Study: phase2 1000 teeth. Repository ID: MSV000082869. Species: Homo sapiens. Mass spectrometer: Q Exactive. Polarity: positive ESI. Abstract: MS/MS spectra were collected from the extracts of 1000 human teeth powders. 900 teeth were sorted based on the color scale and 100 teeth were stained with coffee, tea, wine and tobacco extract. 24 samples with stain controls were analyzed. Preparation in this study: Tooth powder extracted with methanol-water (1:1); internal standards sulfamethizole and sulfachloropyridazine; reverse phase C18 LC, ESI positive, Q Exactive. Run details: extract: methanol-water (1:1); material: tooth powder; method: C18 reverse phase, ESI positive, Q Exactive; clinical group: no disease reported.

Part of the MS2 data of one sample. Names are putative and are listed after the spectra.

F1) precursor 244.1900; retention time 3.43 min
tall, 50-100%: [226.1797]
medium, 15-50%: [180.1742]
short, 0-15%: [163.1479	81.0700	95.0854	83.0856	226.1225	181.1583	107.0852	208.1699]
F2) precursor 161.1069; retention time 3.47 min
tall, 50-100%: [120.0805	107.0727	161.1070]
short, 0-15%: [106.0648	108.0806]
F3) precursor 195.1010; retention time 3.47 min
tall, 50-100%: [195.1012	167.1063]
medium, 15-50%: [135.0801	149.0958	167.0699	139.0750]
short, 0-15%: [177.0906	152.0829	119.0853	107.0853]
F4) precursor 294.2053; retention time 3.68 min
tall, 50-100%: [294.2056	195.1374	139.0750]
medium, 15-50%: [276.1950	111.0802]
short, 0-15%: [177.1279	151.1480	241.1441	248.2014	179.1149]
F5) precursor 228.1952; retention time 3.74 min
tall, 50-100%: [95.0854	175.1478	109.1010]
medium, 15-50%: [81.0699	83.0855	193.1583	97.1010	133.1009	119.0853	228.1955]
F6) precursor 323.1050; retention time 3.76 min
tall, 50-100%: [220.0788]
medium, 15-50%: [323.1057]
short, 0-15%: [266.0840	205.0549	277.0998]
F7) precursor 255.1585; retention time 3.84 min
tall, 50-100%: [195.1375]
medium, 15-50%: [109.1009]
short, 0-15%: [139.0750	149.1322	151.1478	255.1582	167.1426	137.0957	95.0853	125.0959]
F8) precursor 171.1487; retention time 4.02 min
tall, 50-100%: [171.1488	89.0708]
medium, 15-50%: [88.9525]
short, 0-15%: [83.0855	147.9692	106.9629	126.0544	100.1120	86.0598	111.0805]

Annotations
F1 (244.1900): Ion C13H26NO3+, likely [M+H]+ of C13H25NO3; structure open. Class: Fatty Acyls.
Peaks: 81.0700 = C6H9+; 83.0856 = C6H11+; 95.0854 = C7H11+; 107.0852 = C8H11+; 163.1479 = C12H19+ loss of CH7NO3; 180.1742 = C12H22N+ loss of CH2O2 + H2O; 181.1583 = C12H21O+ loss of CH5NO2; 208.1699 = C13H22NO+ loss of 2 H2O; 226.1797 = C13H24NO2+ loss of H2O
Chance of each structure for C13H25NO3 [M+H]+: 13-amino-13-oxotridecanoic acid, NC(=O)CCCCCCCCCCCC(=O)O (in silico) 0.21; other 0.79
F2 (161.1069): The ion is C10H13N2+. Class: Organonitrogen compounds.
Peaks: 106.0648 = C7H8N+ loss of C3H5N; 107.0727 = C7H9N+•; 120.0805 = C8H10N+ loss of C2H3N; 161.1070 = C10H13N2+ precursor
F3 (195.1010): Ion C11H15O3+, likely [M+H]+ of C11H14O3; structure open.
Peaks: 107.0853 = C8H11+ loss of C3H4O3; 119.0853 = C9H11+ loss of C2H4O3; 135.0801 = C9H11O+ loss of C2H4O2; 139.0750 = C8H11O2+ loss of C3H4O; 149.0958 = C10H13O+ loss of CH2O2; 152.0829 = C9H12O2+•; 167.0699 = C9H11O3+ loss of C2H4; 167.1063 = C10H15O2+ loss of CO; 177.0906 = C11H13O2+ loss of H2O; 195.1012 = C11H15O3+ precursor
F4 (294.2053): Ion C17H28NO3+, likely [M+H]+ of C17H27NO3; structure open.
Peaks: 111.0802 = C7H11O+; 139.0750 = C8H11O2+; 151.1480 = C11H19+; 195.1374 = C12H19O2+ loss of C5H9NO; 276.1950 = C17H26NO2+ loss of H2O; 294.2056 = C17H28NO3+ precursor
F5 (228.1952): The ion is C13H26NO2+.
Peaks: 81.0699 = C6H9+; 83.0855 = C6H11+; 95.0854 = C7H11+; 97.1010 = C7H13+; 109.1010 = C8H13+; 119.0853 = C9H11+; 133.1009 = C10H13+ loss of C3H13NO2; 175.1478 = C13H19+ loss of 2 H2O + NH3; 193.1583 = C13H21O+ loss of H2O + NH3; 228.1955 = C13H26NO2+ precursor
F6 (323.1050): Ion C15H19N2O4S+, likely [M+H]+ of C15H18N2O4S; structure open. Class: Carboxylic acids and derivatives.
Peaks: 220.0788 = C12H14NOS+; 266.0840 = C13H16NO3S+ loss of C2H3NO; 323.1057 = C15H19N2O4S+ precursor
F7 (255.1585): The ion is C14H23O4+.
Peaks: 95.0853 = C7H11+; 109.1009 = C8H13+; 137.0957 = C9H13O+; 139.0750 = C8H11O2+; 149.1322 = C11H17+; 151.1478 = C11H19+; 167.1426 = C11H19O+ loss of C3H4O3; 195.1375 = C12H19O2+ loss of C2H4O2; 255.1582 = C14H23O4+ precursor
F8 (171.1487): Ion C9H19N2O+, likely [M+H]+ of C9H18N2O; structure open.
Peaks: 83.0855 = C6H11+ loss of C3H8N2O; 86.0598 = C4H8NO+ loss of C5H11N; 89.0708 = C3H9N2O+ loss of C6H10; 100.1120 = C6H14N+ loss of C3H5NO; 111.0805 = C7H11O+ loss of C2H8N2; 171.1488 = C9H19N2O+ precursor
Chance of each structure for C9H18N2O [M+H]+: 2-amino-N-cyclohexylpropanamide, CC(N)C(=O)NC1CCCCC1 0.14; 1-Cyclohexyl-3-ethylurea, CCNC(=O)NC1CCCCC1 0.06; other 0.80
